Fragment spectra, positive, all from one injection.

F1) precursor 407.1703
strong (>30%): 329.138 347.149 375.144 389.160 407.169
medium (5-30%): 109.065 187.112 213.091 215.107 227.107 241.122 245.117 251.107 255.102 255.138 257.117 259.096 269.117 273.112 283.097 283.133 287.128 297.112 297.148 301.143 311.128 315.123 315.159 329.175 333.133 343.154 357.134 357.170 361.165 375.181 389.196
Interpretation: Likely formula C21H26O8 ([M+H]+, ion C21H27O8+). Estimated probability 0.83. RT 7.3 min.
Peaks:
  407.169 C21H27O8+ (precursor)
  389.160 C21H25O7+ (H2O lost)
  375.144 C20H23O7+ (CH4O lost)
  361.165 C20H25O6+ (CH2O2 lost)
  357.134 C20H21O6+ (CH6O2 lost)
  347.149 C19H23O6+ (C2H4O2 lost)
  343.154 C20H23O5+ (CH2O2 + H2O lost)
  333.133 C18H21O6+ (C3H6O2 lost)
  329.175 C20H25O4+ (CH2O4 lost)
  329.138 C19H21O5+ (C2H6O3 lost)
  315.159 C19H23O4+ (C2H4O4 lost)
  315.123 C18H19O5+ (C3H8O3 lost)
  311.128 C19H19O4+ (C2H8O4 lost)
  301.143 C18H21O4+ (C3H6O4 lost)
  297.148 C19H21O3+ (C2H6O5 lost)
  297.112 C18H17O4+ (C3H10O4 lost)
  287.128 C17H19O4+ (C4H8O4 lost)
  283.133 C18H19O3+ (C3H8O5 lost)
  273.112 C16H17O4+ (C5H10O4 lost)
  269.117 C17H17O3+ (C4H10O5 lost)
  259.096 C15H15O4+ (C6H12O4 lost)
  257.117 C16H17O3+ (C5H10O5 lost)
  255.138 C17H19O2+ (C4H8O6 lost)
  255.102 C16H15O3+ (C5H12O5 lost)
  245.117 C15H17O3+ (C6H10O5 lost)
  241.122 C16H17O2+ (C5H10O6 lost)
  227.107 C15H15O2+ (C6H12O6 lost)
  215.107 C14H15O2+ (C7H12O6 lost)
  213.091 C14H13O2+ (C7H14O6 lost)
  187.112 C13H15O+
  109.065 C7H9O+

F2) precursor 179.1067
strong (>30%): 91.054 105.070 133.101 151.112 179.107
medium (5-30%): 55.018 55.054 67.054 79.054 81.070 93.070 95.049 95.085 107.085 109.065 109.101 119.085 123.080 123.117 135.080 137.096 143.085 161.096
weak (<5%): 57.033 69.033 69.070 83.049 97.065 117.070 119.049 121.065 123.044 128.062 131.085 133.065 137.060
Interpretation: Ion formula C11H15O2+; adduct and structure open. Estimated probability 1.00. RT 7.3 min.
Peaks:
  179.107 C11H15O2+ (precursor)
  161.096 C11H13O+ (H2O lost)
  151.112 C10H15O+ (CO lost)
  143.085 C11H11+ (2 H2O lost)
  137.096 C9H13O+ (C2H2O lost)
  137.060 C8H9O2+ (C3H6 lost)
  135.080 C9H11O+ (C2H4O lost)
  133.101 C10H13+ (CH2O2 lost)
  123.117 C9H15+ (C2O2 lost)
  123.080 C8H11O+ (C3H4O lost)
  119.085 C9H11+ (C2H4O2 lost)
  109.101 C8H13+ (C3H2O2 lost)
  109.065 C7H9O+ (C4H6O lost)
  107.085 C8H11+ (C3H4O2 lost)
  105.070 C8H9+ (C3H6O2 lost)
  95.085 C7H11+ (C4H4O2 lost)
  95.049 C6H7O+ (C5H8O lost)
  93.070 C7H9+ (C4H6O2 lost)
  91.054 C7H7+ (C4H8O2 lost)
  81.070 C6H9+ (C5H6O2 lost)
  79.054 C6H7+ (C5H8O2 lost)
  67.054 C5H7+ (C6H8O2 lost)
  55.054 C4H7+ (C7H8O2 lost)
  55.018 C3H3O+ (C8H12O lost)

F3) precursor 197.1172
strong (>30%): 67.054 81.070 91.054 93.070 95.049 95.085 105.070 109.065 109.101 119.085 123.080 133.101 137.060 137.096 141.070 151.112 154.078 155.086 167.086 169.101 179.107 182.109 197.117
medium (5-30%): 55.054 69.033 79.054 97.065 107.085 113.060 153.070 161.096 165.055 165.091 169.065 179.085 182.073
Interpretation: Ion formula C11H17O3+; adduct and structure open. Estimated probability 0.99. RT 7.3 min.
Peaks:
  197.117 C11H17O3+ (precursor)
  179.107 C11H15O2+ (H2O lost)
  165.091 C10H13O2+ (CH4O lost)
  161.096 C11H13O+ (2 H2O lost)
  151.112 C10H15O+ (CH2O2 lost)
  137.096 C9H13O+ (C2H4O2 lost)
  137.060 C8H9O2+ (C3H8O lost)
  133.101 C10H13+ (CH2O2 + H2O lost)
  123.080 C8H11O+ (C3H6O2 lost)
  119.085 C9H11+ (C2H6O3 lost)
  113.060 C6H9O2+ (C5H8O lost)
  109.101 C8H13+ (C3H4O3 lost)
  109.065 C7H9O+ (C4H8O2 lost)
  107.085 C8H11+ (C3H6O3 lost)
  105.070 C8H9+ (C3H8O3 lost)
  97.065 C6H9O+ (C5H8O2 lost)
  95.085 C7H11+ (C4H6O3 lost)
  95.049 C6H7O+ (C5H10O2 lost)
  93.070 C7H9+ (C4H8O3 lost)
  91.054 C7H7+ (C4H10O3 lost)
  81.070 C6H9+ (C5H8O3 lost)
  79.054 C6H7+ (C5H10O3 lost)
  69.033 C4H5O+ (C7H12O2 lost)
  67.054 C5H7+ (C6H10O3 lost)
  55.054 C4H7+ (C7H10O3 lost)

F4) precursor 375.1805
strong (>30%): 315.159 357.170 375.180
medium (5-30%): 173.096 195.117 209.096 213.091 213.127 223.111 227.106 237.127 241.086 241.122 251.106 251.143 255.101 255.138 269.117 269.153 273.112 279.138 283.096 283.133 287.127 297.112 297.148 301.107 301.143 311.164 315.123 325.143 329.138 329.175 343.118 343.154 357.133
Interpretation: Ion formula C21H27O6+; adduct and structure open. Estimated probability 1.00. RT 7.3 min.
Peaks:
  375.180 C21H27O6+ (precursor)
  357.170 C21H25O5+ (H2O lost)
  343.154 C20H23O5+ (CH4O lost)
  329.175 C20H25O4+ (CH2O2 lost)
  329.138 C19H21O5+ (C2H6O lost)
  325.143 C20H21O4+ (CH6O2 lost)
  315.159 C19H23O4+ (C2H4O2 lost)
  315.123 C18H19O5+ (C3H8O lost)
  311.164 C20H23O3+ (CH2O2 + H2O lost)
  301.143 C18H21O4+ (C3H6O2 lost)
  301.107 C17H17O5+ (C4H10O lost)
  297.148 C19H21O3+ (C2H6O3 lost)
  297.112 C18H17O4+ (C3H10O2 lost)
  287.127 C17H19O4+ (C4H8O2 lost)
  283.133 C18H19O3+ (C3H8O3 lost)
  279.138 C19H19O2+ (C2H8O4 lost)
  273.112 C16H17O4+ (C5H10O2 lost)
  269.153 C18H21O2+ (C3H6O4 lost)
  269.117 C17H17O3+ (C4H10O3 lost)
  255.138 C17H19O2+ (C4H8O4 lost)
  255.101 C16H15O3+ (C5H12O3 lost)
  251.143 C18H19O+ (C3H8O5 lost)
  241.122 C16H17O2+ (C5H10O4 lost)
  241.086 C15H13O3+ (C6H14O3 lost)
  237.127 C17H17O+ (C4H10O5 lost)
  227.106 C15H15O2+ (C6H12O4 lost)
  223.111 C16H15O+ (C5H12O5 lost)
  213.127 C15H17O+ (C6H10O5 lost)
  213.091 C14H13O2+ (C7H14O4 lost)
  209.096 C15H13O+ (C6H14O5 lost)
  195.117 C15H15+ (C6H12O6 lost)
  173.096 C12H13O+

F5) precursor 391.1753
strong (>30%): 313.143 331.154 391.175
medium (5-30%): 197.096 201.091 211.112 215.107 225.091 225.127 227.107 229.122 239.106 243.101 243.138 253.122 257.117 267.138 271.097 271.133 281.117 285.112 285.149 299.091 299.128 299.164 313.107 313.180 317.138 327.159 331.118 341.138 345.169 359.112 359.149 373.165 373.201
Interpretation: Ion formula C21H27O7+; adduct and structure open. Estimated probability 1.00. RT 7.3 min.
Peaks:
  391.175 C21H27O7+ (precursor)
  373.165 C21H25O6+ (H2O lost)
  359.149 C20H23O6+ (CH4O lost)
  345.169 C20H25O5+ (CH2O2 lost)
  341.138 C20H21O5+ (CH6O2 lost)
  331.154 C19H23O5+ (C2H4O2 lost)
  331.118 C18H19O6+ (C3H8O lost)
  327.159 C20H23O4+ (CH2O2 + H2O lost)
  317.138 C18H21O5+ (C3H6O2 lost)
  313.180 C20H25O3+ (CH2O4 lost)
  313.143 C19H21O4+ (C2H6O3 lost)
  313.107 C18H17O5+ (C3H10O2 lost)
  299.164 C19H23O3+ (C2H4O4 lost)
  299.128 C18H19O4+ (C3H8O3 lost)
  285.149 C18H21O3+ (C3H6O4 lost)
  285.112 C17H17O4+ (C4H10O3 lost)
  281.117 C18H17O3+ (C3H10O4 lost)
  271.133 C17H19O3+ (C4H8O4 lost)
  271.097 C16H15O4+ (C5H12O3 lost)
  267.138 C18H19O2+ (C3H8O5 lost)
  257.117 C16H17O3+ (C5H10O4 lost)
  253.122 C17H17O2+ (C4H10O5 lost)
  243.138 C16H19O2+ (C5H8O5 lost)
  243.101 C15H15O3+ (C6H12O4 lost)
  239.106 C16H15O2+ (C5H12O5 lost)
  229.122 C15H17O2+ (C6H10O5 lost)
  227.107 C15H15O2+ (C6H12O5 lost)
  225.127 C16H17O+ (C5H10O6 lost)
  225.091 C15H13O2+ (C6H14O5 lost)
  215.107 C14H15O2+ (C7H12O5 lost)
  211.112 C15H15O+ (C6H12O6 lost)
  201.091 C13H13O2+ (C8H14O5 lost)
  197.096 C14H13O+ (C7H14O6 lost)

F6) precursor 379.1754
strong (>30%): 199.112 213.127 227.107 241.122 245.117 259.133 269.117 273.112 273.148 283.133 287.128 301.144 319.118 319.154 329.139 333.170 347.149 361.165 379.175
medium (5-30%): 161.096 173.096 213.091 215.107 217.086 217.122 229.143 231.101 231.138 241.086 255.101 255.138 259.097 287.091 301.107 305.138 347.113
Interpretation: Likely formula C20H26O7 ([M+H]+, ion C20H27O7+). Estimated probability 0.94. RT 7.4 min.
Peaks:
  379.175 C20H27O7+ (precursor)
  361.165 C20H25O6+ (H2O lost)
  347.149 C19H23O6+ (CH4O lost)
  333.170 C19H25O5+ (CH2O2 lost)
  329.139 C19H21O5+ (CH6O2 lost)
  319.154 C18H23O5+ (C2H4O2 lost)
  319.118 C17H19O6+ (C3H8O lost)
  305.138 C17H21O5+ (C3H6O2 lost)
  301.144 C18H21O4+ (C2H6O3 lost)
  301.107 C17H17O5+ (C3H10O2 lost)
  287.128 C17H19O4+ (C3H8O3 lost)
  283.133 C18H19O3+ (C2H8O4 lost)
  273.148 C17H21O3+ (C3H6O4 lost)
  273.112 C16H17O4+ (C4H10O3 lost)
  269.117 C17H17O3+ (C3H10O4 lost)
  259.133 C16H19O3+ (C4H8O4 lost)
  259.097 C15H15O4+ (C5H12O3 lost)
  255.138 C17H19O2+ (C3H8O5 lost)
  245.117 C15H17O3+ (C5H10O4 lost)
  241.122 C16H17O2+ (C4H10O5 lost)
  231.138 C15H19O2+ (C5H8O5 lost)
  231.101 C14H15O3+ (C6H12O4 lost)
  229.143 C12H21O4+ (C8H6O3 lost)
  227.107 C15H15O2+ (C5H12O5 lost)
  217.122 C14H17O2+ (C6H10O5 lost)
  217.086 C13H13O3+ (C7H14O4 lost)
  215.107 C14H15O2+ (C6H12O5 lost)
  213.127 C15H17O+ (C5H10O6 lost)
  213.091 C14H13O2+ (C6H14O5 lost)
  199.112 C14H15O+ (C6H12O6 lost)
  173.096 C12H13O+
  161.096 C11H13O+

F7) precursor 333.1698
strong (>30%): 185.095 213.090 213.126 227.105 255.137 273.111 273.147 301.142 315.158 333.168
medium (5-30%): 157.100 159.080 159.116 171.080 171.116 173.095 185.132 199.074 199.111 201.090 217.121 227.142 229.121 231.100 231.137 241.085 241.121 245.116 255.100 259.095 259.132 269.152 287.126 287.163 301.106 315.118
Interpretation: Ion formula C19H25O5+; adduct and structure open. Estimated probability 1.00. RT 7.4 min.
Peaks:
  333.168 C19H25O5+ (precursor)
  315.158 C19H23O4+ (H2O lost)
  301.142 C18H21O4+ (CH4O lost)
  287.163 C18H23O3+ (CH2O2 lost)
  273.147 C17H21O3+ (C2H4O2 lost)
  273.111 C16H17O4+ (C3H8O lost)
  269.152 C18H21O2+ (CH2O2 + H2O lost)
  259.132 C16H19O3+ (C3H6O2 lost)
  259.095 C15H15O4+ (C4H10O lost)
  255.137 C17H19O2+ (C2H6O3 lost)
  255.100 C16H15O3+ (C3H10O2 lost)
  245.116 C15H17O3+ (C4H8O2 lost)
  241.121 C16H17O2+ (C3H8O3 lost)
  231.137 C15H19O2+ (C4H6O3 lost)
  231.100 C14H15O3+ (C5H10O2 lost)
  229.121 C15H17O2+ (C4H8O3 lost)
  227.142 C16H19O+ (C3H6O4 lost)
  227.105 C15H15O2+ (C4H10O3 lost)
  217.121 C14H17O2+ (C5H8O3 lost)
  213.126 C15H17O+ (C4H8O4 lost)
  213.090 C14H13O2+ (C5H12O3 lost)
  201.090 C13H13O2+ (C6H12O3 lost)
  199.111 C14H15O+ (C5H10O4 lost)
  199.074 C13H11O2+ (C6H14O3 lost)
  185.132 C14H17+ (C5H8O5 lost)
  185.095 C13H13O+ (C6H12O4 lost)
  173.095 C12H13O+ (C7H12O4 lost)
  171.116 C13H15+ (C6H10O5 lost)
  171.080 C12H11O+ (C7H14O4 lost)
  159.116 C12H15+ (C7H10O5 lost)
  159.080 C11H11O+ (C8H14O4 lost)
  157.100 C12H13+ (C7H12O5 lost)

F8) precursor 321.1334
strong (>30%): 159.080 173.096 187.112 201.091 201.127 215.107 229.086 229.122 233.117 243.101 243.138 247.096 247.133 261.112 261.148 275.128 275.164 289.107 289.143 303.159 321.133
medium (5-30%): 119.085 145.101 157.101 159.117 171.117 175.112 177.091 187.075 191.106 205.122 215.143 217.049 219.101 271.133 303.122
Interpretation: Likely formula C17H20O6 ([M+H]+, ion C17H21O6+). Estimated probability 0.82. RT 7.4 min.
Peaks:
  321.133 C17H21O6+ (precursor)
  303.122 C17H19O5+ (H2O lost)
  289.107 C16H17O5+ (CH4O lost)
  275.128 C16H19O4+ (CH2O2 lost)
  261.112 C15H17O4+ (C2H4O2 lost)
  247.133 C15H19O3+ (C2H2O3 lost)
  247.096 C14H15O4+ (C3H6O2 lost)
  243.138 C16H19O2+ (CH2O4 lost)
  243.101 C15H15O3+ (C2H6O3 lost)
  233.117 C14H17O3+ (C3H4O3 lost)
  229.122 C15H17O2+ (C2H4O4 lost)
  229.086 C14H13O3+ (C3H8O3 lost)
  219.101 C13H15O3+ (C4H6O3 lost)
  217.049 C12H9O4+ (C5H12O2 lost)
  215.143 C15H19O+ (C2H2O5 lost)
  215.107 C14H15O2+ (C3H6O4 lost)
  205.122 C13H17O2+ (C4H4O4 lost)
  201.127 C14H17O+ (C3H4O5 lost)
  201.091 C13H13O2+ (C4H8O4 lost)
  191.106 C12H15O2+ (C5H6O4 lost)
  187.112 C13H15O+ (C4H6O5 lost)
  187.075 C12H11O2+ (C5H10O4 lost)
  177.091 C11H13O2+ (C6H8O4 lost)
  175.112 C12H15O+ (C5H6O5 lost)
  173.096 C12H13O+ (C5H8O5 lost)
  171.117 C13H15+ (C4H6O6 lost)
  159.117 C12H15+ (C5H6O6 lost)
  159.080 C11H11O+ (C6H10O5 lost)
  157.101 C12H13+ (C5H8O6 lost)
  145.101 C11H13+ (C6H8O6 lost)
  119.085 C9H11+

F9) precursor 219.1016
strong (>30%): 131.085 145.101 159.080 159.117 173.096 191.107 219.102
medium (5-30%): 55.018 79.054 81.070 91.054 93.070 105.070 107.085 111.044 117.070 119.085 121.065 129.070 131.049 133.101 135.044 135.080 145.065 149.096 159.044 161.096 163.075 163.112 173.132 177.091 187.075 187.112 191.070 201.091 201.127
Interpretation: Ion formula C13H15O3+; adduct and structure open. Estimated probability 1.00. RT 7.4 min.
Peaks:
  219.102 C13H15O3+ (precursor)
  201.091 C13H13O2+ (H2O lost)
  191.107 C12H15O2+ (CO lost)
  191.070 C11H11O3+ (C2H4 lost)
  187.075 C12H11O2+ (CH4O lost)
  177.091 C11H13O2+ (C2H2O lost)
  173.096 C12H13O+ (CH2O2 lost)
  163.112 C11H15O+ (C2O2 lost)
  163.075 C10H11O2+ (C3H4O lost)
  161.096 C11H13O+ (C2H2O2 lost)
  159.080 C11H11O+ (C2H4O2 lost)
  159.044 C10H7O2+ (C3H8O lost)
  149.096 C10H13O+ (C3H2O2 lost)
  145.101 C11H13+ (C2H2O3 lost)
  145.065 C10H9O+ (C3H6O2 lost)
  135.080 C9H11O+ (C4H4O2 lost)
  135.044 C8H7O2+ (C5H8O lost)
  133.101 C10H13+ (C3H2O3 lost)
  131.085 C10H11+ (C3H4O3 lost)
  131.049 C9H7O+ (C4H8O2 lost)
  129.070 C10H9+ (C3H6O3 lost)
  121.065 C8H9O+ (C5H6O2 lost)
  119.085 C9H11+ (C4H4O3 lost)
  117.070 C9H9+ (C4H6O3 lost)
  111.044 C6H7O2+ (C7H8O lost)
  107.085 C8H11+ (C5H4O3 lost)
  105.070 C8H9+ (C5H6O3 lost)
  93.070 C7H9+ (C6H6O3 lost)
  91.054 C7H7+ (C6H8O3 lost)
  81.070 C6H9+ (C7H6O3 lost)
  79.054 C6H7+ (C7H8O3 lost)
  55.018 C3H3O+ (C10H12O2 lost)

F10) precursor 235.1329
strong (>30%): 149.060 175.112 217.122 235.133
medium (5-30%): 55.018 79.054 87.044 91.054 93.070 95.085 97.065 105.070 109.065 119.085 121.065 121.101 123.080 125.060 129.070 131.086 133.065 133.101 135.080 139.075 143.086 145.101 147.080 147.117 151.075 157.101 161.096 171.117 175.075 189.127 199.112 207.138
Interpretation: Ion formula C14H19O3+; adduct and structure open. Estimated probability 1.00. RT 7.4 min.
Peaks:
  235.133 C14H19O3+ (precursor)
  217.122 C14H17O2+ (H2O lost)
  207.138 C13H19O2+ (CO lost)
  199.112 C14H15O+ (2 H2O lost)
  189.127 C13H17O+ (CH2O2 lost)
  175.112 C12H15O+ (C2H4O2 lost)
  175.075 C11H11O2+ (C3H8O lost)
  171.117 C13H15+ (CH2O2 + H2O lost)
  161.096 C11H13O+ (C3H6O2 lost)
  157.101 C12H13+ (C2H6O3 lost)
  151.075 C9H11O2+ (C5H8O lost)
  149.060 C9H9O2+ (C5H10O lost)
  147.117 C11H15+ (C3H4O3 lost)
  147.080 C10H11O+ (C4H8O2 lost)
  145.101 C11H13+ (C3H6O3 lost)
  143.086 C11H11+ (C3H8O3 lost)
  139.075 C8H11O2+ (C6H8O lost)
  135.080 C9H11O+ (C5H8O2 lost)
  133.101 C10H13+ (C4H6O3 lost)
  133.065 C9H9O+ (C5H10O2 lost)
  131.086 C10H11+ (C4H8O3 lost)
  129.070 C10H9+ (C4H10O3 lost)
  125.060 C7H9O2+ (C7H10O lost)
  123.080 C8H11O+ (C6H8O2 lost)
  121.101 C9H13+ (C5H6O3 lost)
  121.065 C8H9O+ (C6H10O2 lost)
  119.085 C9H11+ (C5H8O3 lost)
  109.065 C7H9O+ (C7H10O2 lost)
  105.070 C8H9+ (C6H10O3 lost)
  97.065 C6H9O+ (C8H10O2 lost)
  95.085 C7H11+ (C7H8O3 lost)
  93.070 C7H9+ (C7H10O3 lost)
  91.054 C7H7+ (C7H12O3 lost)
  87.044 C4H7O2+ (C10H12O lost)
  79.054 C6H7+ (C8H12O3 lost)
  55.018 C3H3O+ (C11H16O2 lost)

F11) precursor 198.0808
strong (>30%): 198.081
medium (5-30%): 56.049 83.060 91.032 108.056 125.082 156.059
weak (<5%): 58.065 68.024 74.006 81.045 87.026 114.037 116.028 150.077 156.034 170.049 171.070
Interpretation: Ion formula C7H12N5S+; adduct and structure open. Estimated probability 1.00. RT 7.4 min.
Peaks:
  198.081 C7H12N5S+ (precursor)
  170.049 C5H8N5S+ (C2H4 lost)
  156.059 C6H10N3S+ (CH2N2 lost)
  150.077 C6H8N5+ (CH4S lost)
  125.082 C5H9N4+ (C2H3NS lost)
  116.028 C3H6N3S+ (C4H6N2 lost)
  114.037 C5H8NS+ (C2H4N4 lost)
  108.056 C5H6N3+ (C2H6N2S lost)
  91.032 C2H7N2S+ (C5H5N3 lost)
  87.026 C4H7S+ (C3H5N5 lost)
  83.060 C4H7N2+ (C3H5N3S lost)
  81.045 C4H5N2+ (C3H7N3S lost)
  74.006 C2H4NS+ (C5H8N4 lost)
  58.065 C3H8N+ (C4H4N4S lost)
  56.049 C3H6N+ (C4H6N4S lost)

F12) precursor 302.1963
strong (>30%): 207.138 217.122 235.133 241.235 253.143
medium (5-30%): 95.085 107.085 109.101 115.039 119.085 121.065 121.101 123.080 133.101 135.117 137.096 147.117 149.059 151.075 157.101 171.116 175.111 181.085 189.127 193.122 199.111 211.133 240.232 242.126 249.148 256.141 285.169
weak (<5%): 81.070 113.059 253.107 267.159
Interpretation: Likely formula C15H24O5 ([M+NH4]+, ion C15H28NO5+). Estimated probability 0.95. RT 7.4 min.
Peaks:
  285.169 C15H25O5+ (NH3 lost)
  267.159 C15H23O4+ (H2O + NH3 lost)
  253.143 C14H21O4+ (CH7NO lost)
  249.148 C15H21O3+ (2 H2O + NH3 lost)
  235.133 C14H19O3+ (CH9NO2 lost)
  217.122 C14H17O2+ (CH11NO3 lost)
  211.133 C12H19O3+ (C3H9NO2 lost)
  207.138 C13H19O2+ (C2H9NO3 lost)
  199.111 C14H15O+ (CH13NO4 lost)
  193.122 C12H17O2+ (C3H11NO3 lost)
  189.127 C13H17O+ (C2H11NO4 lost)
  175.111 C12H15O+ (C3H13NO4 lost)
  171.116 C13H15+ (C2H13NO5 lost)
  157.101 C12H13+ (C3H15NO5 lost)
  151.075 C9H11O2+ (C6H17NO3 lost)
  149.059 C9H9O2+ (C6H19NO3 lost)
  147.117 C11H15+ (C4H13NO5 lost)
  137.096 C9H13O+ (C6H15NO4 lost)
  135.117 C10H15+ (C5H13NO5 lost)
  133.101 C10H13+ (C5H15NO5 lost)
  123.080 C8H11O+ (C7H17NO4 lost)
  121.101 C9H13+ (C6H15NO5 lost)
  121.065 C8H9O+ (C7H19NO4 lost)
  119.085 C9H11+ (C6H17NO5 lost)
  115.039 C5H7O3+ (C10H21NO2 lost)
  113.059 C6H9O2+ (C9H19NO3 lost)
  109.101 C8H13+ (C7H15NO5 lost)
  107.085 C8H11+ (C7H17NO5 lost)
  95.085 C7H11+
  81.070 C6H9+

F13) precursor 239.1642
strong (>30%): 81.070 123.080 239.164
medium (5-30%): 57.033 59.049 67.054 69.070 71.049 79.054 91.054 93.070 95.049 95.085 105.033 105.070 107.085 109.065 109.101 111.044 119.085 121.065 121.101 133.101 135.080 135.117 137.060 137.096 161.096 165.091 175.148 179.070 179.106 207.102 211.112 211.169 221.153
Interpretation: Ion formula C14H23O3+; adduct and structure open. Estimated probability 1.00. RT 7.4 min.
Peaks:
  239.164 C14H23O3+ (precursor)
  221.153 C14H21O2+ (H2O lost)
  211.169 C13H23O2+ (CO lost)
  179.106 C11H15O2+ (C3H8O lost)
  175.148 C13H19+ (CH2O2 + H2O lost)
  165.091 C10H13O2+ (C4H10O lost)
  161.096 C11H13O+ (C3H10O2 lost)
  137.096 C9H13O+ (C5H10O2 lost)
  137.060 C8H9O2+ (C6H14O lost)
  135.117 C10H15+ (C4H8O3 lost)
  135.080 C9H11O+ (C5H12O2 lost)
  133.101 C10H13+ (C4H10O3 lost)
  123.080 C8H11O+ (C6H12O2 lost)
  121.101 C9H13+ (C5H10O3 lost)
  121.065 C8H9O+ (C6H14O2 lost)
  119.085 C9H11+ (C5H12O3 lost)
  111.044 C6H7O2+ (C8H16O lost)
  109.101 C8H13+ (C6H10O3 lost)
  109.065 C7H9O+ (C7H14O2 lost)
  107.085 C8H11+ (C6H12O3 lost)
  105.070 C8H9+ (C6H14O3 lost)
  105.033 C7H5O+ (C7H18O2 lost)
  95.085 C7H11+ (C7H12O3 lost)
  95.049 C6H7O+ (C8H16O2 lost)
  93.070 C7H9+ (C7H14O3 lost)
  91.054 C7H7+ (C7H16O3 lost)
  81.070 C6H9+ (C8H14O3 lost)
  79.054 C6H7+ (C8H16O3 lost)
  71.049 C4H7O+ (C10H16O2 lost)
  69.070 C5H9+ (C9H14O3 lost)
  67.054 C5H7+ (C9H16O3 lost)
  59.049 C3H7O+ (C11H16O2 lost)
  57.033 C3H5O+ (C11H18O2 lost)

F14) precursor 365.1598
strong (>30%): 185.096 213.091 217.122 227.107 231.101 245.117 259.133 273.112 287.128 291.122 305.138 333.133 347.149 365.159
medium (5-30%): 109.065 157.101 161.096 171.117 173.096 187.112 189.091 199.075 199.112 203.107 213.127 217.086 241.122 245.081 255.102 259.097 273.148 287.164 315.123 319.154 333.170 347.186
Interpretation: Likely formula C19H24O7 ([M+H]+, ion C19H25O7+). Estimated probability 0.86. RT 7.4 min.
Peaks:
  365.159 C19H25O7+ (precursor)
  347.149 C19H23O6+ (H2O lost)
  333.133 C18H21O6+ (CH4O lost)
  319.154 C18H23O5+ (CH2O2 lost)
  315.123 C18H19O5+ (CH6O2 lost)
  305.138 C17H21O5+ (C2H4O2 lost)
  291.122 C16H19O5+ (C3H6O2 lost)
  287.164 C18H23O3+ (CH2O4 lost)
  287.128 C17H19O4+ (C2H6O3 lost)
  273.148 C17H21O3+ (C2H4O4 lost)
  273.112 C16H17O4+ (C3H8O3 lost)
  259.133 C16H19O3+ (C3H6O4 lost)
  259.097 C15H15O4+ (C4H10O3 lost)
  255.102 C16H15O3+ (C3H10O4 lost)
  245.117 C15H17O3+ (C4H8O4 lost)
  245.081 C14H13O4+ (C5H12O3 lost)
  241.122 C16H17O2+ (C3H8O5 lost)
  231.101 C14H15O3+ (C5H10O4 lost)
  227.107 C15H15O2+ (C4H10O5 lost)
  217.122 C14H17O2+ (C5H8O5 lost)
  217.086 C13H13O3+ (C6H12O4 lost)
  213.127 C15H17O+ (C4H8O6 lost)
  213.091 C14H13O2+ (C5H12O5 lost)
  203.107 C13H15O2+ (C6H10O5 lost)
  199.112 C14H15O+ (C5H10O6 lost)
  199.075 C13H11O2+ (C6H14O5 lost)
  189.091 C12H13O2+ (C7H12O5 lost)
  187.112 C13H15O+ (C6H10O6 lost)
  185.096 C13H13O+ (C6H12O6 lost)
  173.096 C12H13O+ (C7H12O6 lost)
  171.117 C13H15+ (C6H10O7 lost)
  161.096 C11H13O+
  157.101 C12H13+
  109.065 C7H9O+

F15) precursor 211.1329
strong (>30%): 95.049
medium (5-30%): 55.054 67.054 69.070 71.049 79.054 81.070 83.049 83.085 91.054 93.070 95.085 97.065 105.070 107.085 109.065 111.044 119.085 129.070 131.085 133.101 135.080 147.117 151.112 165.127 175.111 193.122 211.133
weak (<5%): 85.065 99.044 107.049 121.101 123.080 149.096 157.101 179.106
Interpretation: Ion formula C12H19O3+; adduct and structure open. Estimated probability 1.00. RT 7.4 min.
Peaks:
  211.133 C12H19O3+ (precursor)
  193.122 C12H17O2+ (H2O lost)
  179.106 C11H15O2+ (CH4O lost)
  175.111 C12H15O+ (2 H2O lost)
  165.127 C11H17O+ (CH2O2 lost)
  157.101 C12H13+ (3 H2O lost)
  151.112 C10H15O+ (C2H4O2 lost)
  149.096 C10H13O+ (C2H6O2 lost)
  147.117 C11H15+ (CH2O2 + H2O lost)
  135.080 C9H11O+ (C3H8O2 lost)
  133.101 C10H13+ (C2H6O3 lost)
  131.085 C10H11+ (C2H8O3 lost)
  129.070 C10H9+ (C2H10O3 lost)
  121.101 C9H13+ (C3H6O3 lost)
  119.085 C9H11+ (C3H8O3 lost)
  111.044 C6H7O2+ (C6H12O lost)
  109.065 C7H9O+ (C5H10O2 lost)
  107.085 C8H11+ (C4H8O3 lost)
  107.049 C7H7O+ (C5H12O2 lost)
  105.070 C8H9+ (C4H10O3 lost)
  99.044 C5H7O2+ (C7H12O lost)
  97.065 C6H9O+ (C6H10O2 lost)
  95.085 C7H11+ (C5H8O3 lost)
  95.049 C6H7O+ (C6H12O2 lost)
  93.070 C7H9+ (C5H10O3 lost)
  91.054 C7H7+ (C5H12O3 lost)
  85.065 C5H9O+ (C7H10O2 lost)
  83.085 C6H11+ (C6H8O3 lost)
  83.049 C5H7O+ (C7H12O2 lost)
  81.070 C6H9+ (C6H10O3 lost)
  79.054 C6H7+ (C6H12O3 lost)
  71.049 C4H7O+ (C8H12O2 lost)
  69.070 C5H9+ (C7H10O3 lost)
  67.054 C5H7+ (C7H12O3 lost)
  55.054 C4H7+ (C8H12O3 lost)

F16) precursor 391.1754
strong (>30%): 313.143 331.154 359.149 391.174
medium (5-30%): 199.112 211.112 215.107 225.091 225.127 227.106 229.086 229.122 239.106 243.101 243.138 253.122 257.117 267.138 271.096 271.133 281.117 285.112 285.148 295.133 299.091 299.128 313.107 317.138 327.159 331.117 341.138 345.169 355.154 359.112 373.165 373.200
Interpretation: Ion formula C21H27O7+; adduct and structure open. Estimated probability 1.00. RT 7.4 min.
Peaks:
  391.174 C21H27O7+ (precursor)
  373.165 C21H25O6+ (H2O lost)
  359.149 C20H23O6+ (CH4O lost)
  355.154 C21H23O5+ (2 H2O lost)
  345.169 C20H25O5+ (CH2O2 lost)
  341.138 C20H21O5+ (CH6O2 lost)
  331.154 C19H23O5+ (C2H4O2 lost)
  331.117 C18H19O6+ (C3H8O lost)
  327.159 C20H23O4+ (CH2O2 + H2O lost)
  317.138 C18H21O5+ (C3H6O2 lost)
  313.143 C19H21O4+ (C2H6O3 lost)
  313.107 C18H17O5+ (C3H10O2 lost)
  299.128 C18H19O4+ (C3H8O3 lost)
  295.133 C19H19O3+ (C2H8O4 lost)
  285.148 C18H21O3+ (C3H6O4 lost)
  285.112 C17H17O4+ (C4H10O3 lost)
  281.117 C18H17O3+ (C3H10O4 lost)
  271.133 C17H19O3+ (C4H8O4 lost)
  271.096 C16H15O4+ (C5H12O3 lost)
  267.138 C18H19O2+ (C3H8O5 lost)
  257.117 C16H17O3+ (C5H10O4 lost)
  253.122 C17H17O2+ (C4H10O5 lost)
  243.138 C16H19O2+ (C5H8O5 lost)
  243.101 C15H15O3+ (C6H12O4 lost)
  239.106 C16H15O2+ (C5H12O5 lost)
  229.122 C15H17O2+ (C6H10O5 lost)
  229.086 C14H13O3+ (C7H14O4 lost)
  227.106 C15H15O2+ (C6H12O5 lost)
  225.127 C16H17O+ (C5H10O6 lost)
  225.091 C15H13O2+ (C6H14O5 lost)
  215.107 C14H15O2+ (C7H12O5 lost)
  211.112 C15H15O+ (C6H12O6 lost)
  199.112 C14H15O+ (C7H12O6 lost)

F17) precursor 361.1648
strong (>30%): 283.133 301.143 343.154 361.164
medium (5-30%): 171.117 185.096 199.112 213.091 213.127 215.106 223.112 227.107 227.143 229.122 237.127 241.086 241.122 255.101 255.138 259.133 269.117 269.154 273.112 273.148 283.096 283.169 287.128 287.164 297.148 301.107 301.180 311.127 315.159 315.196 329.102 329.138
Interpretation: Ion formula C20H25O6+; adduct and structure open. Estimated probability 1.00. RT 7.5 min.
Peaks:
  361.164 C20H25O6+ (precursor)
  343.154 C20H23O5+ (H2O lost)
  329.138 C19H21O5+ (CH4O lost)
  315.159 C19H23O4+ (CH2O2 lost)
  311.127 C19H19O4+ (CH6O2 lost)
  301.143 C18H21O4+ (C2H4O2 lost)
  301.107 C17H17O5+ (C3H8O lost)
  297.148 C19H21O3+ (CH2O2 + H2O lost)
  287.164 C18H23O3+ (C2H2O3 lost)
  287.128 C17H19O4+ (C3H6O2 lost)
  283.169 C19H23O2+ (CH2O4 lost)
  283.133 C18H19O3+ (C2H6O3 lost)
  283.096 C17H15O4+ (C3H10O2 lost)
  273.148 C17H21O3+ (C3H4O3 lost)
  273.112 C16H17O4+ (C4H8O2 lost)
  269.154 C18H21O2+ (C2H4O4 lost)
  269.117 C17H17O3+ (C3H8O3 lost)
  259.133 C16H19O3+ (C4H6O3 lost)
  255.138 C17H19O2+ (C3H6O4 lost)
  255.101 C16H15O3+ (C4H10O3 lost)
  241.122 C16H17O2+ (C4H8O4 lost)
  241.086 C15H13O3+ (C5H12O3 lost)
  237.127 C17H17O+ (C3H8O5 lost)
  229.122 C15H17O2+ (C5H8O4 lost)
  227.143 C16H19O+ (C4H6O5 lost)
  227.107 C15H15O2+ (C5H10O4 lost)
  223.112 C16H15O+ (C4H10O5 lost)
  215.106 C14H15O2+ (C6H10O4 lost)
  213.127 C15H17O+ (C5H8O5 lost)
  213.091 C14H13O2+ (C6H12O4 lost)
  199.112 C14H15O+ (C6H10O5 lost)
  185.096 C13H13O+ (C7H12O5 lost)
  171.117 C13H15+ (C7H10O6 lost)

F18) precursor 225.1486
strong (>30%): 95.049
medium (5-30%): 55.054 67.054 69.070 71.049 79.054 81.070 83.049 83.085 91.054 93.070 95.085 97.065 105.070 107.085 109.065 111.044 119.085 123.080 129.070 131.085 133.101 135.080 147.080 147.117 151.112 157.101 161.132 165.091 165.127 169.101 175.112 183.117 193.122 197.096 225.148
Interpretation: Ion formula C13H21O3+; adduct and structure open. Estimated probability 1.00. RT 7.5 min.
Peaks:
  225.148 C13H21O3+ (precursor)
  193.122 C12H17O2+ (CH4O lost)
  175.112 C12H15O+ (CH6O2 lost)
  165.127 C11H17O+ (C2H4O2 lost)
  165.091 C10H13O2+ (C3H8O lost)
  161.132 C12H17+ (CH2O2 + H2O lost)
  157.101 C12H13+ (CH8O3 lost)
  151.112 C10H15O+ (C3H6O2 lost)
  147.117 C11H15+ (C2H6O3 lost)
  147.080 C10H11O+ (C3H10O2 lost)
  135.080 C9H11O+ (C4H10O2 lost)
  133.101 C10H13+ (C3H8O3 lost)
  131.085 C10H11+ (C3H10O3 lost)
  129.070 C10H9+ (C3H12O3 lost)
  123.080 C8H11O+ (C5H10O2 lost)
  119.085 C9H11+ (C4H10O3 lost)
  111.044 C6H7O2+ (C7H14O lost)
  109.065 C7H9O+ (C6H12O2 lost)
  107.085 C8H11+ (C5H10O3 lost)
  105.070 C8H9+ (C5H12O3 lost)
  97.065 C6H9O+ (C7H12O2 lost)
  95.085 C7H11+ (C6H10O3 lost)
  95.049 C6H7O+ (C7H14O2 lost)
  93.070 C7H9+ (C6H12O3 lost)
  91.054 C7H7+ (C6H14O3 lost)
  83.085 C6H11+ (C7H10O3 lost)
  83.049 C5H7O+ (C8H14O2 lost)
  81.070 C6H9+ (C7H12O3 lost)
  79.054 C6H7+ (C7H14O3 lost)
  71.049 C4H7O+ (C9H14O2 lost)
  69.070 C5H9+ (C8H12O3 lost)
  67.054 C5H7+ (C8H14O3 lost)
  55.054 C4H7+ (C9H14O3 lost)

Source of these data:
Instrument: Orbitrap Fusion Lumos
Study design: Interlaboratory comparison of LC-MS analysis of marine dissolved organic matter and algal (Synechococcus) extracts. Samples are algal extract (A), marine DOM matrix (M) and mixtures of the two at different ratios, run in replicates alongside blanks and a QC mix.
Material: algal extract mixed with marine dissolved organic matter
Method: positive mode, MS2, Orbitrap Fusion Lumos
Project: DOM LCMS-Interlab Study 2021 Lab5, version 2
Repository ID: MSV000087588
